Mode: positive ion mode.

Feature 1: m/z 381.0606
++++ over 70%: [339.051 [C18H11O7+ (loss of C2H2O)]]
+++ 30 to 70%: [363.051 [C20H11O7+ (loss of H2O)]]
++ 10 to 30%: [340.054, 311.056 [C17H11O6+ (loss of C3H2O2)], 297.040 [C16H9O6+ (loss of C4H4O2)], 335.056 [C19H11O6+ (loss of CH2O2)]]
+ up to 10%: [312.059, 364.054, 236.064]
Call: Ion formula C20H13O8+; adduct and structure open. Observed at 320 s.

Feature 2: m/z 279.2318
++++ over 70%: [109.101 [C8H13+]]
+++ 30 to 70%: [279.232 [C18H31O2+ precursor], 123.117 [C9H15+]]
++ 10 to 30%: [223.170 [C14H23O2+ (loss of C4H8)], 137.133 [C10H17+], 187.148]
+ up to 10%: [261.222 [C18H29O+ (loss of H2O)], 121.101 [C9H13+], 209.154 [C13H21O2+ (loss of C5H10)], 147.117 [C11H15+], 243.211 [C18H27+ (loss of 2 H2O)], 107.086 [C8H11+], 173.133, 161.133 [C12H17+], 135.117 [C10H15+], 149.133 [C11H17+], 133.101 [C10H13+], 205.159 [C14H21O+ (loss of C4H10O)]]
Call: Ion formula C18H31O2+; adduct and structure open. Observed at 316 s.

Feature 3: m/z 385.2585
++++ over 70%: [127.039 [C6H7O3+]]
+++ 30 to 70%: [349.238 [C21H33O4+ (loss of 2 H2O)], 331.227 [C21H31O3+ (loss of 3 H2O)]]
++ 10 to 30%: [205.196 [C15H25+], 109.101 [C8H13+], 149.133 [C11H17+], 123.117 [C9H15+], 223.206 [C15H27O+], 135.117 [C10H15+], 121.101 [C9H13+], 139.039 [C7H7O3+], 367.082]
+ up to 10%: [123.042, 350.241, 111.008 [C5H3O3+], 255.120, 275.165, 332.230]
Call: Likely formula C21H36O6 ([M+H]+, ion C21H37O6+). Class: Fatty Acyls. Observed at 312 s.

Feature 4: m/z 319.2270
++++ over 70%: [319.227 [C20H31O3+ precursor]]
+++ 30 to 70%: [237.149 [C14H21O3+ (loss of C6H10)], 223.133 [C13H19O3+ (loss of C7H12)], 109.101 [C8H13+], 263.165 [C16H23O3+ (loss of C4H8)], 209.118 [C12H17O3+], 123.117 [C9H15+], 139.039 [C7H7O3+], 121.101 [C9H13+], 113.060 [C6H9O2+]]
++ 10 to 30%: [265.217 [C17H29O2+ (loss of C3H2O)], 251.165 [C15H23O3+ (loss of C5H8)], 249.149 [C15H21O3+ (loss of C5H10)], 205.195 [C15H25+], 123.081 [C8H11O+], 135.117 [C10H15+], 149.133 [C11H17+], 195.102 [C11H15O3+]]
Call: Ion formula C20H31O3+; adduct and structure open. Observed at 317 s.

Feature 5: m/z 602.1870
++++ over 70%: [413.087 [C21H17O9+]]
+++ 30 to 70%: [395.077 [C21H15O8+]]
++ 10 to 30%: [367.082 [C20H15O7+], 295.061 [C17H11O5+], 414.091]
+ up to 10%: [430.113 [C21H20NO9+], 384.109 [C20H18NO7+], 113.060 [C6H9O2+], 396.080, 351.087 [C20H15O6+], 363.050 [C20H11O7+], 123.081 [C8H11O+], 365.089, 296.064, 368.084, 381.060, 449.088, 425.088]
Call: Ion formula C29H32NO13+; adduct and structure open. Observed at 314 s.

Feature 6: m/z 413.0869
++++ over 70%: [367.082 [C20H15O7+ (loss of CH2O2)], 413.087 [C21H17O9+ precursor]]
+++ 30 to 70%: [285.076 [C16H13O5+]]
++ 10 to 30%: [339.087 [C19H15O6+ (loss of C2H2O3)], 395.077 [C21H15O8+ (loss of H2O)], 283.061 [C16H11O5+], 352.059 [C19H12O7+•], 353.066 [C19H13O7+ (loss of C2H4O2)], 299.092 [C17H15O5+], 381.061 [C20H13O8+ (loss of CH4O)], 363.050 [C20H11O7+ (loss of CH6O2)], 295.061 [C17H11O5+], 313.071 [C17H13O6+], 123.042]
+ up to 10%: [209.079, 301.071 [C16H13O6+], 368.085, 257.081 [C15H13O4+]]
Call: Likely formula C21H16O9 ([M+H]+, ion C21H17O9+). Observed at 313 s.

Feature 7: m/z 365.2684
++++ over 70%: [125.096 [C8H13O+]]
+++ 30 to 70%: [151.112 [C10H15O+]]
++ 10 to 30%: [347.259 [C22H35O3+ (loss of H2O)], 235.170 [C15H23O2+], 329.248 [C22H33O2+ (loss of 2 H2O)]]
+ up to 10%: [209.154 [C13H21O2+], 111.081 [C7H11O+], 265.180 [C16H25O3+], 107.086 [C8H11+], 133.101 [C10H13+], 191.144 [C13H19O+], 217.159 [C15H21O+], 147.117 [C11H15+], 119.086 [C9H11+], 123.081 [C8H11O+], 126.100, 159.117 [C12H15+], 109.101]
Call: Ion formula C22H37O4+; adduct and structure open. Observed at 316 s.

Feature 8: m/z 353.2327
++++ over 70%: [317.212 [C20H29O3+ (loss of 2 H2O)], 335.222 [C20H31O4+ (loss of H2O)]]
+++ 30 to 70%: [277.180 [C17H25O3+ (loss of C3H8O2)], 223.097 [C12H15O4+]]
++ 10 to 30%: [223.133 [C13H19O3+], 261.149, 237.149 [C14H21O3+], 139.039 [C7H7O3+], 195.102 [C11H15O3+], 209.118 [C12H17O3+], 318.215, 336.226, 109.101 [C8H13+], 353.230 [C20H33O5+ precursor]]
+ up to 10%: [235.133 [C14H19O3+], 221.118 [C13H17O3+], 251.164 [C15H23O3+], 243.138]
Call: Ion formula C20H33O5+; adduct and structure open. Observed at 323 s.

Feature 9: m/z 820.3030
++++ over 70%: [413.087 [C21H17O9+], 395.077 [C21H15O8+], 131.071 [C6H11O3+], 113.060 [C6H9O2+]]
+++ 30 to 70%: [430.114 [C21H20NO9+]]
++ 10 to 30%: [295.061 [C17H11O5+], 157.086 [C8H13O3+], 384.108 [C20H18NO7+], 367.082 [C20H15O7+], 414.091, 412.103 [C21H18NO8+]]
+ up to 10%: [396.080, 225.112 [C12H17O4+], 351.088 [C20H15O6+], 431.119, 363.051, 425.088, 165.091]
Call: Ion formula C39H50NO18+; adduct and structure open. Observed at 315 s.

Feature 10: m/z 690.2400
++++ over 70%: [113.060 [C6H9O2+], 395.077 [C21H15O8+], 413.087 [C21H17O9+], 131.071 [C6H11O3+]]
+++ 30 to 70%: [295.061 [C17H11O5+]]
++ 10 to 30%: [430.114 [C21H20NO9+], 367.082 [C20H15O7+], 384.108 [C20H18NO7+], 157.086 [C8H13O3+], 396.080]
+ up to 10%: [412.104 [C21H18NO8+], 414.090, 351.087 [C20H15O6+], 363.050 [C20H11O7+], 225.113 [C12H17O4+], 109.065 [C7H9O+], 425.088 [C22H17O9+], 132.074]
Call: Likely formula C33H39NO15 ([M+H]+, ion C33H40NO15+). Observed at 313 s.

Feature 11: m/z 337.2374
++++ over 70%: [319.227 [C20H31O3+ (loss of H2O)], 237.149 [C14H21O3+], 223.133 [C13H19O3+]]
+++ 30 to 70%: [263.165 [C16H23O3+ (loss of C4H10O)], 209.118 [C12H17O3+], 251.165 [C15H23O3+ (loss of C5H10O)], 249.149 [C15H21O3+ (loss of C5H12O)], 139.039 [C7H7O3+]]
++ 10 to 30%: [195.102 [C11H15O3+], 161.133 [C12H17+], 127.039 [C6H7O3+], 181.086 [C10H13O3+], 235.133 [C14H19O3+], 320.231, 277.180 [C17H25O3+ (loss of C3H8O)], 337.236 [C20H33O4+ precursor], 109.101 [C8H13+], 217.196 [C16H25+]]
Call: Ion formula C20H33O4+; adduct and structure open. Observed at 312 s.

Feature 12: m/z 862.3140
++++ over 70%: [413.087 [C21H17O9+], 113.060 [C6H9O2+]]
+++ 30 to 70%: [395.077 [C21H15O8+], 131.071 [C6H11O3+], 430.114 [C21H20NO9+]]
++ 10 to 30%: [295.061 [C17H11O5+], 384.109 [C20H18NO7+]]
+ up to 10%: [414.091, 173.081 [C8H13O4+], 412.103 [C21H18NO8+], 367.082 [C20H15O7+], 431.119, 225.113, 396.080, 351.089, 363.051, 114.063, 157.086]
Call: Ion formula C41H52NO19+; adduct and structure open. Observed at 319 s.

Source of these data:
Source: Streptomyces sp.
MS platform: Q Exactive
Sample: method: C18 reversed phase, positive mode DDA, Q Exactive; material: culture extract; time: 14 days; extract: methanol; medium: ISP-2 agar
Study: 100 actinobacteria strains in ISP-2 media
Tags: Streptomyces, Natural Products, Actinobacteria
